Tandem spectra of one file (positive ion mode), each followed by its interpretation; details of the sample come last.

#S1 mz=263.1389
strong (>30%): 119.0493 [C8H7O+ (loss of C6H12N2O2)] 84.0809 [C5H10N+ (loss of C9H9NO3)]
medium (5-30%): 136.0760 [C8H10NO+ (loss of C6H9NO2)] 246.1129 [C14H16NO3+ (loss of NH3)]
weak (<5%): 113.0601 [C6H9O2+ (loss of C8H10N2O)] 175.0289 85.0652 120.0534 101.0390 233.1095 95.0855 118.0651 97.0651 220.1324 93.0701 90.9765 121.8746 78.9511 74.9368
ID: Level 4: C14H19N2O3+. It comes off at 238 s.

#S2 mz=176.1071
strong (>30%): 158.0967 [C11H12N+ (loss of H2O)] 176.1073 [precursor] 125.0026
medium (5-30%): 128.9509 146.9614 131.0854 [C10H11+ (loss of CH3NO)] 106.9922 144.0448 118.0652 [C8H8N+ (loss of C3H6O)] 97.0078 84.9599 118.0863 132.0365 162.0551 153.9555 135.9454
weak (<5%): 85.0285 130.0658 [C9H8N+ (loss of C2H6O)] 55.9350 153.0143 87.0443 72.0812 [C4H10N+ (loss of C7H4O)] 158.0032 159.1001 88.9686 132.0808 159.0813 117.0573 107.9508 153.9364 143.0725 93.0692
ID: The ion is C11H14NO+. Estimated probability 0.98. It comes off at 242 s.

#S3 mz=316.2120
strong (>30%): 144.0657 [C6H10NO3+ (loss of C10H20O2)] 204.0869 [C8H14NO5+ (loss of C8H16)] 316.2119 [precursor]
medium (5-30%): 158.0813 [C7H12NO3+ (loss of C9H18O2)] 116.0708 [C5H10NO2+] 270.2067 [C15H28NO3+ (loss of CH2O2)]
weak (<5%): 149.0603 [C9H9O2+ (loss of C7H21NO3)] 71.0860 [C5H11+] 57.0705 232.9284
ID: Ion C16H30NO5+, likely [M+H]+ of C16H29NO5; structure open. Estimated probability 0.99. It comes off at 242 s.

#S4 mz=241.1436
strong (>30%): 125.0599 [C7H9O2+ (loss of C6H12O2)] 223.1333 [C13H19O3+ (loss of H2O)] 167.0705 [C9H11O3+ (loss of C4H10O)] 163.1120 [C11H15O+ (loss of C2H6O3)] 205.1226 [C13H17O2+ (loss of 2 H2O)] 195.1381 [C12H19O2+ (loss of CH2O2)]
medium (5-30%): 121.0648 [C8H9O+ (loss of C5H12O3)] 177.1276 [C12H17O+ (loss of CH2O2 + H2O)] 145.1016 [C11H13+ (loss of C2H8O4)] 93.0700 [C7H9+ (loss of C6H12O4)] 181.0860 [C10H13O3+ (loss of C3H8O)] 241.1420 [precursor] 81.0701 [C6H9+ (loss of C7H12O4)] 69.0703 [C5H9+ (loss of C8H12O4)] 159.1170 [C12H15+ (loss of CH6O4)] 97.0651 [C6H9O+ (loss of C7H12O3)] 123.1170 [C9H15+ (loss of C4H6O4)] 121.1013 [C9H13+ (loss of C4H8O4)] 135.0807 [C9H11O+ (loss of C4H10O3)] 153.0909 [C9H13O2+ (loss of C4H8O2)] 119.0856 [C9H11+ (loss of C4H10O4)]
weak (<5%): 113.0599 105.0701 111.0805 109.0651 224.1372 55.0185 123.0809 107.0858 101.0235 159.9694 169.0862 196.1423 187.1124 135.1169 183.1021
ID: Ion C13H21O4+, likely [M+H]+ of C13H20O4; structure open. Estimated probability 0.93. It comes off at 243 s.

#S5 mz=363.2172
strong (>30%): 363.2173 [precursor] 121.0650 [C8H9O+] 309.1847 [C21H25O2+ (loss of 3 H2O)] 345.2066 [C21H29O4+ (loss of H2O)] 281.1898 [C20H25O+ (loss of CH6O4)] 123.0806 [C8H11O+]
medium (5-30%): 327.1956 [C21H27O3+ (loss of 2 H2O)] 97.0650 [C6H9O+] 299.2002 [C20H27O2+ (loss of CH2O2 + H2O)] 135.0805 [C9H11O+] 151.0755 [C9H11O2+] 159.1170 [C12H15+] 109.0650 [C7H9O+] 145.1013 [C11H13+] 147.0808 [C10H11O+] 175.1119 [C12H15O+ (loss of C9H16O4)] 187.1124 [C13H15O+ (loss of C8H16O4)] 133.1013 [C10H13+] 171.1175 [C13H15+ (loss of C8H16O5)] 119.0858 [C9H11+] 163.1122 [C11H15O+] 263.1792 [C20H23+ (loss of CH8O5)] 107.0859 [C8H11+] 161.0961 [C11H13O+] 131.0855 [C10H11+] 105.0702 [C8H9+] 173.0962 [C12H13O+ (loss of C9H18O4)] 291.1757 [C21H23O+ (loss of H8O4)] 205.1232 [C13H17O2+ (loss of C8H14O3)] 157.1015 [C12H13+] 147.1168 [C11H15+] 189.1279 [C13H17O+ (loss of C8H14O4)] 121.1013 [C9H13+] 93.0699 [C7H9+] 267.1745 [C19H23O+ (loss of C2H8O4)] 310.1878
ID: Ion C21H31O5+, likely [M+H]+ of C21H30O5; structure open. Estimated probability 0.99. It comes off at 244 s.
Ranked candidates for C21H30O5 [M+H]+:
- 13% Hydrocortisone, CC12CCC(=O)C=C1CCC1C2C(O)CC2(C)C1CCC2(O)C(=O)CO
- 7% 6-Hydroxycorticosterone, CC12CCC(=O)C=C1C(O)CC1C2C(O)CC2(C)C(C(=O)CO)CCC12
- 6% CC12CCC(=O)C=C1CCC1C2C(O)CC2(C=O)C(C(O)CO)CCC12
- 5% CC12CCC(=O)C=C1CCC1C2C(O)CC2(C)C(C(=O)C(O)O)CCC12
- 69% other

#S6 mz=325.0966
strong (>30%): 156.0116 [C6H6NO2S+ (loss of C7H11N3O2)] 325.0963 [precursor] 142.0613 [C5H8N3O2+ (loss of C8H9NO2S)] 170.0928 [C7H12N3O2+ (loss of C6H5NO2S)] 108.0447 [C6H6NO+]
medium (5-30%): 297.0651 [C11H13N4O4S+ (loss of C2H4)] 255.0540 [C9H11N4O3S+ (loss of C4H6O)] 92.0495 [C6H6N+] 56.9655 297.0976 64.9779
weak (<5%): 237.0438 [C9H9N4O2S+ (loss of C4H8O2)] 204.0069 [C5H6N3O4S+ (loss of C8H11N)] 259.1201 193.0544 232.0381 231.0900 109.9975 269.7181 58.0410
ID: Ion C13H17N4O4S+, likely [M+H]+ of C13H16N4O4S; structure open. Estimated probability 0.98. It comes off at 245 s.
Ranked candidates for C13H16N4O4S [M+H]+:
- 9% CCOc1nc(NS(=O)(=O)c2ccc(N)cc2)cc(OC)n1 (in silico)
- 5% CCOc1cc(NS(=O)(=O)c2ccc(N)cc2)nc(OC)n1 (in silico)
- 3% CCOc1cc(OC)nc(NS(=O)(=O)c2ccc(N)cc2)n1 (in silico)
- 83% other

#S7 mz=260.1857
strong (>30%): 88.0395 [C3H6NO2+ (loss of C10H20O2)] 148.0606 [C5H10NO4+ (loss of C8H16)]
medium (5-30%): 130.0502 [C5H8NO3+ (loss of C8H18O)] 102.0551 [C4H8NO2+ (loss of C9H18O2)] 57.0704 [C4H9+] 71.0859 [C5H11+ (loss of C8H15NO4)] 260.1853 [precursor] 60.0449 [C2H6NO+]
weak (<5%): 213.9695 84.0447 [C4H6NO+ (loss of C9H20O3)] 190.9536 172.9431 237.9083
ID: The ion is C13H26NO4+. Estimated probability 1.00. It comes off at 245 s.

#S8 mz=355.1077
strong (>30%): 305.0700 [C13H13N4O3S+ (loss of CH6O2)] 259.1189 [C13H15N4O2+ (loss of CH4O3S)]
medium (5-30%): 244.0958 [C12H12N4O2+•] 243.0878 [C12H11N4O2+ (loss of C2H8O3S)] 257.1038 [C13H13N4O2+ (loss of CH6O3S)] 306.0731 323.0811 [C13H15N4O4S+ (loss of CH4O)] 200.0819 [C11H10N3O+ (loss of C3H9NO4S)] 260.1228
weak (<5%): 156.0122 [C6H6NO2S+ (loss of C8H13N3O3)] 168.0774 [C7H10N3O2+ (loss of C7H9NO3S)] 308.9010 229.0731 187.0752 186.0673 242.0936
ID: Ion C14H19N4O5S+, likely [M+H]+ of C14H18N4O5S; structure open. Estimated probability 0.97. It comes off at 246 s.

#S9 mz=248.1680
strong (>30%): 231.1416 [C12H23O2S+ (loss of NH3)] 153.1276 [C10H17O+ (loss of C2H9NOS)] 135.1169 [C10H15+ (loss of C2H11NO2S)]
medium (5-30%): 69.0703 [C5H9+ (loss of C7H17NO2S)] 61.0111 [C2H5S+ (loss of C10H21NO2)] 171.1382 [C10H19O2+ (loss of C2H7NS)] 97.0649 [C6H9O+ (loss of C6H17NOS)] 107.0857 [C8H11+ (loss of C4H15NO2S)] 93.0700 [C7H9+ (loss of C5H17NO2S)] 95.0856 [C7H11+ (loss of C5H15NO2S)] 81.0701 [C6H9+ (loss of C6H17NO2S)] 111.1169 [C8H15+ (loss of C4H11NO2S)] 83.0857 [C6H11+ (loss of C6H15NO2S)] 109.1013 [C8H13+ (loss of C4H13NO2S)] 143.0892 [C8H15S+ (loss of C4H11NO2)] 111.0805 [C7H11O+ (loss of C5H15NOS)]
weak (<5%): 232.1449 57.0340 57.0704 154.1310 71.0495 79.0545 115.0755 248.1681 [precursor] 136.1205 67.0547 73.0286 83.0494 55.0548 101.0600
ID: The ion is C12H26NO2S+. Estimated probability 0.98. It comes off at 247 s.

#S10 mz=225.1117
strong (>30%): 165.0912 [C10H13O2+ (loss of C2H4O2)]
medium (5-30%): 162.0076 84.9598 225.1121 [precursor] 166.0949 143.9977 102.9703
weak (<5%): 121.0649 [C8H9O+ (loss of C4H8O3)] 160.9870 113.9638 109.1015 137.0961 137.9716 184.9696
ID: The ion is C12H17O4+. May be an in-source fragment. Estimated probability 0.91. It comes off at 247 s.

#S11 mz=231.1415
strong (>30%): 135.1170 [C10H15+ (loss of C2H8O2S)] 69.0703 [C5H9+ (loss of C7H14O2S)] 153.1276 [C10H17O+ (loss of C2H6OS)] 61.0112 [C2H5S+ (loss of C10H18O2)] 107.0857 [C8H11+ (loss of C4H12O2S)] 97.0650 [C6H9O+ (loss of C6H14OS)]
medium (5-30%): 93.0700 [C7H9+ (loss of C5H14O2S)] 95.0856 [C7H11+ (loss of C5H12O2S)] 81.0701 [C6H9+ (loss of C6H14O2S)] 83.0857 [C6H11+ (loss of C6H12O2S)] 109.1012 [C8H13+ (loss of C4H10O2S)] 111.1170 [C8H15+ (loss of C4H8O2S)] 171.1378 [C10H19O2+ (loss of C2H4S)] 67.0546 [C5H7+ (loss of C7H16O2S)] 57.0704 [C4H9+ (loss of C8H14O2S)] 111.0806 [C7H11O+ (loss of C5H12OS)] 231.1420 [precursor] 143.0892 [C8H15S+ (loss of C4H8O2)] 57.0341 [C3H5O+ (loss of C9H18OS)] 79.0545 [C6H7+ (loss of C6H16O2S)] 73.0287 [C3H5O2+ (loss of C9H18S)] 71.0495 [C4H7O+ (loss of C8H16OS)] 55.0548 [C4H7+ (loss of C8H16O2S)] 83.0493 [C5H7O+ (loss of C7H16OS)]
weak (<5%): 208.9552 136.1201
ID: The ion is C12H23O2S+. Estimated probability 0.99. It comes off at 248 s.

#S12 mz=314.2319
strong (>30%): 85.0286 [C4H5O2+] 149.0598 [C9H9O2+ (loss of C8H23NO2)] 314.2325 [precursor]
medium (5-30%): 153.1279 [C10H17O+ (loss of C7H15NO3)] 232.9269 60.0813 [C3H10N+] 255.1580 109.1013 [C8H13+] 105.0339 [C7H5O+] 296.1292 204.9336
weak (<5%): 175.1514 233.1055
ID: acylcarnitine; CAR 10:1; C17H31NO4; [M+H]+. It comes off at 249 s.

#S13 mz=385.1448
strong (>30%): 198.1028 200.1185 [C12H14N3+ (loss of C6H7N3O2S)] 385.1438 [precursor] 214.0977 [C12H12N3O+ (loss of C6H9N3OS)] 204.0441
medium (5-30%): 232.9296 262.0656 [C12H12N3O2S+ (loss of C6H9N3)] 124.0871 [C6H10N3+] 109.0648 [C7H9O+] 319.1691 250.9386 199.1086
weak (<5%): 102.0923 140.0691 236.9494 374.8048 53.9071
ID: Ion C18H21N6O2S+, likely [M+H]+ of C18H20N6O2S; structure open. Likely class: Benzene and substituted derivatives. Estimated probability 0.99. It comes off at 249 s.
Ranked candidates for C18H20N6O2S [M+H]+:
- 23% Cc1cc(C)nc(Nc2ccc(S(=O)(=O)Nc3nc(C)cc(C)n3)cc2)n1 (in silico)
- 77% other

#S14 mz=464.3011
strong (>30%): 335.2369 [C24H31O+ (loss of C2H11NO5)] 317.2264 [C24H29+ (loss of C2H13NO6)] 353.2481 [C24H33O2+ (loss of C2H9NO4)] 428.2799 [C26H38NO4+ (loss of 2 H2O)]
medium (5-30%): 227.1434 [C16H19O+] 410.2695 [C26H36NO3+ (loss of 3 H2O)] 446.2905 [C26H40NO5+ (loss of H2O)] 235.1482 [C18H19+] 209.1328 [C16H17+] 76.0396 [C2H6NO2+] 253.1587 [C18H21O+] 199.1482 [C15H19+] 307.2415 [C23H31+ (loss of C3H11NO6)] 336.2402 158.0814 [C7H12NO3+] 243.1381 157.1014 [C12H13+] 371.2585 183.1171 [C14H15+] 225.1638 [C17H21+] 197.1329 [C15H17+] 223.1484 [C17H19+] 211.1483 [C16H19+] 95.0856
weak (<5%): 261.1635 249.1643 85.0649 121.1013 159.1171 [C12H15+] 318.2303 328.1909 185.1326 [C14H17+] 169.1014 [C13H13+] 291.2105 279.1740 145.1012 [C11H13+]
ID: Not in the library, but it fragments like glycocholic acid (CC(CCC(=O)NCC(=O)O)C1CCC2C3C(O)CC4CC(O)CCC4(C)C3CC(O)C12C) offset by -2.0157 = -H2. That gives C26H41NO6 ([M+H]+). The scaffold is a hypothesis. It comes off at 251 s.

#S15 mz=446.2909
strong (>30%): 335.2369 [C24H31O+ (loss of C2H9NO4)] 317.2264 [C24H29+ (loss of C2H11NO5)] 428.2798 [C26H38NO4+ (loss of H2O)]
medium (5-30%): 446.2902 [precursor] 410.2704 [C26H36NO3+ (loss of 2 H2O)] 227.1436 [C16H19O+] 353.2479 [C24H33O2+ (loss of C2H7NO3)] 209.1329 [C16H17+] 235.1485 [C18H19+] 253.1594 [C18H21O+ (loss of C8H19NO4)] 76.0396 [C2H6NO2+] 199.1478 [C15H19+] 336.2407 371.2584
weak (<5%): 328.1915 211.1487 [C16H19+] 261.1646 157.1014 [C12H13+] 158.0816 [C7H12NO3+] 183.1163 [C14H15+] 95.0858 [C7H11+] 279.1743 225.1637 [C17H21+] 169.1009 [C13H13+] 267.1751 193.1010 291.2106 249.1642 105.0700 [C8H9+] 307.2427 [C23H31+ (loss of C3H9NO5)] 293.1924 262.1686 140.0670 119.0860 [C9H11+] 81.0702 [C6H9+] 244.8400
ID: Level 3: related to the [M+H-H2O]+ ion of glycocholic acid, CC(CCC(=O)NCC(=O)O)C1CCC2C3C(O)CC4CC(O)CCC4(C)C3CC(O)C12C, with -H2 (-2.0157 Da). Ion formula C26H40NO5+. The formula is firmer than the structure. Possibly an in-source product of S14. It comes off at 251 s.

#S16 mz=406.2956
strong (>30%): 335.2366 [C24H31O+ (loss of H9NO3)] 353.2474 [C24H33O2+ (loss of 2 H2O + NH3)] 317.2258 [C24H29+ (loss of H11NO4)]
medium (5-30%): 370.2750 [C24H36NO2+ (loss of 2 H2O)] 227.1430 352.2639 [C24H34NO+ (loss of 3 H2O)] 209.1326 [C16H17+ (loss of C8H23NO4)] 388.2852 [C24H38NO3+ (loss of H2O)] 243.1378 235.1484 307.2418 [C23H31+ (loss of CH9NO4)] 336.2406 253.1593 100.0757 [C5H10NO+] 199.1476 [C15H19+] 371.2608 225.1633 197.1327 [C15H17+] 406.2965 [precursor] 121.1015 [C9H13+]
weak (<5%): 354.2510 249.1638 241.1592 157.1012 145.1011 270.1856 183.1169 223.1489 318.2297 109.1015 185.1328 237.1638 169.1008 389.2706 211.1490 185.0969
ID: The ion is C24H40NO4+. Estimated probability 0.99. It comes off at 252 s.

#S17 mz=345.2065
strong (>30%): 345.2068 [precursor]
medium (5-30%): 173.0963 [C12H13O+ (loss of C9H16O3)] 97.0648 [C6H9O+] 164.0715
weak (<5%): 327.1956 [C21H27O3+ (loss of H2O)] 147.0809 [C10H11O+ (loss of C11H18O3)] 107.0859 [C8H11+] 57.0340 [C3H5O+] 250.9384 149.0967 [C10H13O+ (loss of C11H16O3)] 191.1069 [C12H15O2+ (loss of C9H14O2)] 105.0706 [C8H9+] 193.9398 145.1018 [C11H13+] 84.1066 265.1056 60.9899
ID: Ion C21H29O4+, likely [M+H]+ of C21H28O4; structure open. Estimated probability 0.71. It comes off at 253 s.
Ranked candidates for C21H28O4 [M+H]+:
- 32% 21-hydroxypregn-4-ene-3,11,20-trione, CC12CCC(=O)C=C1CCC1C2C(=O)CC2(C)C(C(=O)CO)CCC12
- 5% Dendryphiellin C, CCC(C)C=CC=CC(=O)OC1C=CC2=CC(=O)C(O)CC2(C)C1C
- 63% other

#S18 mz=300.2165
strong (>30%): 128.0707 [C6H10NO2+ (loss of C10H20O2)] 188.0919 [C8H14NO4+ (loss of C8H16)] 300.2166 [precursor]
medium (5-30%): 142.0864 [C7H12NO2+ (loss of C9H18O2)] 254.2113 [C15H28NO2+ (loss of CH2O2)] 100.0757 [C5H10NO+] 71.0858 [C5H11+]
weak (<5%): 57.0704 [C4H9+] 129.0742
ID: Ion C16H30NO4+, likely [M+H]+ of C16H29NO4; structure open. Likely class: Carboxylic acids and derivatives. Estimated probability 0.99. It comes off at 253 s.
Ranked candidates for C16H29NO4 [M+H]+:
- 22% 4-(2-ethylhexoxy)-4-oxo-2-pyrrolidin-1-ylbutanoic acid, CCCCC(CC)COC(=O)CC(C(=O)O)N1CCCC1
- 8% CCCCC(CC)COC(=O)CCN1CCCC1C(=O)O (in silico)
- 70% other
